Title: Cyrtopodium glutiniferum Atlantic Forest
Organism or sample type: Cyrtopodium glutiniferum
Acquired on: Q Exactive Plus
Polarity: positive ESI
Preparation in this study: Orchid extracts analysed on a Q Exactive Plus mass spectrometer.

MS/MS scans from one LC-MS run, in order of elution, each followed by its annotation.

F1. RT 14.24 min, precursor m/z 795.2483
122.0371 2
137.0601 40 C8H9O2+
145.0288 10 C9H5O2+
159.0420 5 C8H8NaO2+
177.0551 30 C10H9O3+
178.0592 2
219.0648 2
247.0588 5 C11H12NaO5+
251.0915 2
291.0866 2
391.2094 3
435.1278 68 C19H24NaO10+
436.1310 13
571.1878 2
654.5708 1
659.2004 4
795.2490 100 precursor
Best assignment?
Ion C38H44NaO17+, likely [M+Na]+ of C38H44O17; structure open. Confidence 0.92.

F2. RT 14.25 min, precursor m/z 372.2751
56.0502 13 C3H6N+
74.0609 42 C3H8NO+
81.0705 17 C6H9+
83.0498 11 C5H7O+
95.0861 13 C7H11+
101.0602 13 C5H9O2+
102.0556 48 C4H8NO2+
120.0662 100 C4H10NO3+
129.0553 12 C6H9O3+
167.0708 13 C9H11O3+
187.0974 17 C9H15O4+
197.0968 15 C14H13O+
255.1023 91
256.1059 24
309.2064 16
354.2653 44 C20H36NO4+ (H2O lost)
355.2670 15
372.2755 13 precursor
Best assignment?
Ion C20H38NO5+, likely [M+H]+ of C20H37NO5; structure open. Confidence 0.92.

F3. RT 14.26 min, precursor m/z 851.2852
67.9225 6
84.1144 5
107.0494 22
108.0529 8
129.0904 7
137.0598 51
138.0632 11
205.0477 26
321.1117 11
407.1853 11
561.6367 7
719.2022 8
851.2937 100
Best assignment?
No confident match or formula.

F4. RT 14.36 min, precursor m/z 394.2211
67.0550 3 C5H7+
69.0707 2 C5H9+
74.0607 7 C3H8NO+
81.0702 2 C6H9+
93.0707 2 C7H9+
95.0862 3 C7H11+
97.0289 2 C5H5O2+
99.0811 2 C6H11O+
102.0557 3 C4H8NO2+
120.0658 3 C4H10NO3+
123.0808 2 C8H11O+
128.0323 2 C3H7NNaO3+
289.1786 10 C16H26NaO3+
307.1890 8 C16H28NaO4+ (C3H5NO2 lost)
332.2202 5
376.2107 9 C19H31NNaO5+ (H2O lost)
377.2112 2
394.2204 100 precursor
Annotation?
Ion C19H33NNaO6+, likely [M+Na]+ of C19H33NO6; structure open. Confidence 0.95.

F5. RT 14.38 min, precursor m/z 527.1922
84.0814 3
107.0498 100 C7H7O+
108.0529 10
137.0605 3
188.0358 2
213.0908 3
241.0867 8 C15H13O3+
257.1932 2
259.0971 22 C15H15O4+
271.0957 12
373.1389 2
421.1515 18 C21H25O9+
433.1499 8
434.1578 2
Annotation?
Ion C28H31O10+, likely [M+H]+ of C28H30O10; structure open. Confidence 0.98.

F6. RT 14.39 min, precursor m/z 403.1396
79.0549 9 C6H7+
81.0705 6 C6H9+
107.0498 25 C7H7O+
111.0445 7 C6H7O2+
131.0496 12 C9H7O+
139.0393 8 C7H7O3+
149.0602 7 C9H9O2+
153.0551 46 C8H9O3+
161.0603 6 C10H9O2+
167.0348 17 C8H7O4+
167.0708 100 C9H11O3+
168.0741 12
177.0550 25 C10H9O3+
181.0502 34 C9H9O4+
219.0654 6
235.0966 7
375.1457 14 C20H23O7+ (CO lost)
403.1384 34 precursor
Annotation?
Composition C21H23O8+; not identified further. Confidence 1.00.

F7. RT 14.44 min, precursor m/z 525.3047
84.0817 2
159.1152 2
203.0535 33 C6H12NaO6+
204.0573 2
275.2000 7 C16H28NaO2+
345.2416 15 C20H34NaO3+
346.2469 2
525.3053 100 precursor
What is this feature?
Ion C26H46NaO9+, likely [M+Na]+ of C26H46O9; structure open. Class: Prenol lipids. Confidence 0.98.

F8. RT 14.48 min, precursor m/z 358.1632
56.0504 4 C3H6N+
60.0452 5 C2H6NO+
67.0550 5 C5H7+
69.0706 4 C5H9+
74.0611 17 C3H8NO+
86.0971 3 C5H12N+
95.0866 7 C7H11+
102.0555 14 C4H8NO2+
106.0505 14 C3H8NO3+
107.0862 4 C8H11+
109.1019 3 C8H13+
120.0661 18 C4H10NO3+
137.0603 4 C8H9O2+
148.0400 3 C8H6NO2+
188.0699 3 C9H11NNaO2+
211.0951 4 C9H16NaO4+
340.2503 10
358.1645 100 precursor
Best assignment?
Ion C18H25NNaO5+, likely [M+Na]+ of C18H25NO5; structure open. Class: Carboxylic acids and derivatives. Confidence 0.95.
Possible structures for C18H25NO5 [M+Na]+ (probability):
  0.10 9-[[(1S)-1-carboxy-2-phenylethyl]amino]-9-oxononanoic acid, O=C(O)CCCCCCCC(=O)NC(Cc1ccccc1)C(=O)O (in silico)
  0.90 none of these
